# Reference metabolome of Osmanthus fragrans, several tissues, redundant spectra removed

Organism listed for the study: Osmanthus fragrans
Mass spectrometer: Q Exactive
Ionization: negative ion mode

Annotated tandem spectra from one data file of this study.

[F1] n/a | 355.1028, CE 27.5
(59.0137, 98) [C2H3O2-]
(71.0138, 62) [C3H3O2-]
(132.0215, 140)
(134.0373, 111) [C8H6O2-•]
(160.0163, 704)
(175.0397, 1000) [C10H7O3- (loss of C6H12O6)]
(176.0436, 69)
(193.0496, 205)
(217.0502, 61) [C12H9O4- (loss of C4H10O5)]
(355.1030, 88) [precursor]
Ion C16H19O9-, likely [M-H]- of C16H20O9; structure open. Class: Cinnamic acids and derivatives. Confidence 1.00.
Candidates for C16H20O9 [M-H]-, with the chance of each: COc1cc(C=CC(=O)OC2C(O)OC(CO)C(O)C2O)ccc1O 0.47; HY-N2723, COc1cc(C=CC(=O)OCC2OC(O)C(O)C(O)C2O)ccc1O 0.04; Feruloyl Hexoside, COc1cc(C=CC(=O)OC2OC(CO)C(O)C(O)C2O)ccc1O 0.04; not listed 0.45

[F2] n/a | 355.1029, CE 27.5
(59.0137, 328) [C2H3O2-]
(71.0137, 161) [C3H3O2-]
(101.0244, 229) [C4H5O3-]
(117.0346, 257) [C8H5O-]
(119.0501, 964) [C8H7O-]
(145.0294, 1000) [C9H5O2-]
(163.0399, 992) [C9H7O3- (loss of C7H12O6)]
(187.0398, 679)
(217.0503, 168) [C12H9O4- (loss of C4H10O5)]
(235.0609, 197) [C12H11O5- (loss of C4H8O4)]
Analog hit: Glucopyranoside, beta-L-fructofuranosyl 6-O-[(2E)-3-(4-hydroxyphenyl)-1-oxo-2-propen-1-yl]- | O=C(C=Cc1ccc(O)cc1)OCC1OC(OC2(CO)OC(CO)C(O)C2O)C(O)C(O)C1O | [M-H]- | delta -132.0423 | -C5H8O4. That gives C16H20O9 ([M-H]-). Probably a pentose removed; the site is not known. The formula is firmer than the structure.

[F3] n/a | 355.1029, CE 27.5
(59.0138, 374) [C2H3O2-]
(71.0138, 163) [C3H3O2-]
(101.0244, 263) [C4H5O3-]
(117.0347, 207) [C8H5O-]
(119.0501, 986) [C8H7O-]
(145.0294, 1000) [C9H5O2-]
(163.0400, 998) [C9H7O3- (loss of C7H12O6)]
(187.0399, 715) [C11H7O3- (loss of C5H12O6)]
(217.0502, 159)
(235.0610, 188) [C12H11O5- (loss of C4H8O4)]
Ion C16H19O9-, likely [M-H]- of C16H20O9; structure open. Class: Cinnamic acids and derivatives. Confidence 0.97.

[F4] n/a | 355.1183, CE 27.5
(122.0371, 84)
(160.0527, 100) [C10H8O2-•]
(161.0606, 199) [C10H9O2- (loss of C10H10O4)]
(172.0528, 336) [C11H8O2-•]
(187.0760, 125) [C12H11O2- (loss of C8H8O4)]
(189.0555, 754) [C11H9O3- (loss of C9H10O3)]
(190.0633, 1000) [C11H10O3-•]
(191.0671, 79)
(205.0867, 780) [C12H13O3- (loss of C8H6O3)]
(355.1183, 327) [precursor]
Ion formula C20H19O6-; adduct and structure open. Confidence 0.98.

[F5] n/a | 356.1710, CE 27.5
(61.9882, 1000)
Ion formula C17H26NO7-; adduct and structure open. Confidence 0.98.
